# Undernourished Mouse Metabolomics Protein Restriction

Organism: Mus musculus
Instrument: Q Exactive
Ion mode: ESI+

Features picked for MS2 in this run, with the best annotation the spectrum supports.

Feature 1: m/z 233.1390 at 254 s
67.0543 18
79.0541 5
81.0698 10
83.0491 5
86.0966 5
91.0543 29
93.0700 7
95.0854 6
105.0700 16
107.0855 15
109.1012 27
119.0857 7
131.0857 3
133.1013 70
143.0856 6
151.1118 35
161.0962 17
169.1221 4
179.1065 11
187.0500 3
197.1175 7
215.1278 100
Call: C11H21O5+; most likely C11H20O5 as [M+H]+. No structure assigned. (p = 0.98).
Candidates for C11H20O5 [M+H]+, with the chance of each: 45% 3-hydroxyundecanedioic acid, O=C(O)CCCCCCCC(O)CC(=O)O; 55% none of these

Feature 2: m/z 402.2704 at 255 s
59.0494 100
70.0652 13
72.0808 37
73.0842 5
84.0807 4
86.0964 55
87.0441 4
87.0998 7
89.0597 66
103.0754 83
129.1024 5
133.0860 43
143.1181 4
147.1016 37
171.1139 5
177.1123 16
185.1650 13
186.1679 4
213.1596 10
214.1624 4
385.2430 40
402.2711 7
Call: Fragment formulas: 133.0860 C6H13O3+, 103.0754 C5H11O2+, 89.0597 C4H9O2+, 59.0494 C3H7O+. Ion formula C17H40NO9+; adduct and structure open. Class: Organooxygen compounds. (p = 1.00)

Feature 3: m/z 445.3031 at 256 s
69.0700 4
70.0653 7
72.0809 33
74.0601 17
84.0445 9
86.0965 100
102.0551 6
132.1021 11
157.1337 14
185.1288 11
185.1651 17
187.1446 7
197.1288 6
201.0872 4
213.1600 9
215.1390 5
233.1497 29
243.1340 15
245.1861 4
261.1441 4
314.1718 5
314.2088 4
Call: Fragment formulas: 243.1340 C11H19N2O4+, 233.1497 C10H21N2O4+, 185.1651 C10H21N2O+, 86.0965 C5H12N+, 74.0601 C3H8NO+, 72.0809 C4H10N+. C21H41N4O6+; most likely C21H40N4O6 as [M+H]+. No structure assigned. (p = 0.96)

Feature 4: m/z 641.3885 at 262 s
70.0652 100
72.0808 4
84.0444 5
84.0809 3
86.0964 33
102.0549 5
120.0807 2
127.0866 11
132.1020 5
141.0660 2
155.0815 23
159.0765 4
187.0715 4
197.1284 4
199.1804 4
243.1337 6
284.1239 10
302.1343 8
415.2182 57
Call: C30H53N6O9+; most likely C30H52N6O9 as [M+H]+. No structure assigned. (p = 0.93)

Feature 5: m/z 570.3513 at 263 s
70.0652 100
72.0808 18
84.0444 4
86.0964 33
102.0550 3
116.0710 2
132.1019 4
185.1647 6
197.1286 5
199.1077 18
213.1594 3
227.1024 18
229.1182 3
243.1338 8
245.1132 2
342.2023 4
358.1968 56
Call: Peaks explained: 358.1968 C16H28N3O6+, 227.1024 C10H15N2O4+, 199.1077 C9H15N2O3+, 86.0964 C5H12N+, 72.0808 C4H10N+, 70.0652 C4H8N+. C27H48N5O8+; most likely C27H47N5O8 as [M+H]+. No structure assigned. Class: Polypeptides. (p = 0.99)

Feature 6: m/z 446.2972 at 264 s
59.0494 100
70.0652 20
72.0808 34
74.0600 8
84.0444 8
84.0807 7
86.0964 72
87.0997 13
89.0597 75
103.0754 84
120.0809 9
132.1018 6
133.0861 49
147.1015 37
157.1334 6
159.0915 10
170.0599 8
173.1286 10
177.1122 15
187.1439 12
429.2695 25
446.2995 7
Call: Ion formula C19H44NO10+; adduct and structure open. (p = 1.00)

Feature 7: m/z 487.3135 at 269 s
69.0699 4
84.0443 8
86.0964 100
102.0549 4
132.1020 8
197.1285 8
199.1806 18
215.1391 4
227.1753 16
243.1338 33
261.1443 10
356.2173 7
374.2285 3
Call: C23H43N4O7+; most likely C23H42N4O7 as [M+H]+. No structure assigned. (p = 0.92)

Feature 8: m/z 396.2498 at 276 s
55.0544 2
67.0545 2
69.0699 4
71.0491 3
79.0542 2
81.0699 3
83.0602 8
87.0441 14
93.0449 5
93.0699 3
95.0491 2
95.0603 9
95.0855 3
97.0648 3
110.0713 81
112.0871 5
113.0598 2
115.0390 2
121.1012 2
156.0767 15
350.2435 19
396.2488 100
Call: C20H34N3O5+; most likely C20H33N3O5 as [M+H]+. No structure assigned. Class: Carboxylic acids and derivatives. (p = 0.93).
Candidates for C20H33N3O5 [M+H]+, with the chance of each: 20% O=C(O)CCCCCCCCCCCCC(=O)NC(Cc1cnc[nH]1)C(=O)O (in silico); 80% none of these

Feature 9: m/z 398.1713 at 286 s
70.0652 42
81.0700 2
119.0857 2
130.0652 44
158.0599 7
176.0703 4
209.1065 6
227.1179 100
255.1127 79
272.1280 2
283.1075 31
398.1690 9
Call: C21H24N3O5+; most likely C21H23N3O5 as [M+H]+. No structure assigned. Class: Carboxylic acids and derivatives. (p = 0.92)

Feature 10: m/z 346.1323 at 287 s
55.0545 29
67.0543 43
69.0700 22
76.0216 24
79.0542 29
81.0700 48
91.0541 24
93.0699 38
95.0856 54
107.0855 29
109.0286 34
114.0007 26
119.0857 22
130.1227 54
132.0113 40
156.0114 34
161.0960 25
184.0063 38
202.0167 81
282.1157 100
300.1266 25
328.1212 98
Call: Tentative composition C15H24NO6S+. (p = 0.54)

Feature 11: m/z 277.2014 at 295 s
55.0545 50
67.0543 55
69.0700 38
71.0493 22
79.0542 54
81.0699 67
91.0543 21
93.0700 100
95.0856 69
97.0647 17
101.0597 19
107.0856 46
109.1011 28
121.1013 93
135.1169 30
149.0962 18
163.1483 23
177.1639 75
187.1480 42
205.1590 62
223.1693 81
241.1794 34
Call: C14H29O5+; most likely C14H28O5 as [M+H]+. No structure assigned. (p = 0.98)

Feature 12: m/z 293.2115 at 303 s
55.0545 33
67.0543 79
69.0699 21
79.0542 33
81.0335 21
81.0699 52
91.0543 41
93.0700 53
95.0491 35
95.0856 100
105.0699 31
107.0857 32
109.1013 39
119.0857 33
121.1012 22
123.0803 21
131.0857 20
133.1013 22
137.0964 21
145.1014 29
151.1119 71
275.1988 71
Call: No annotation.
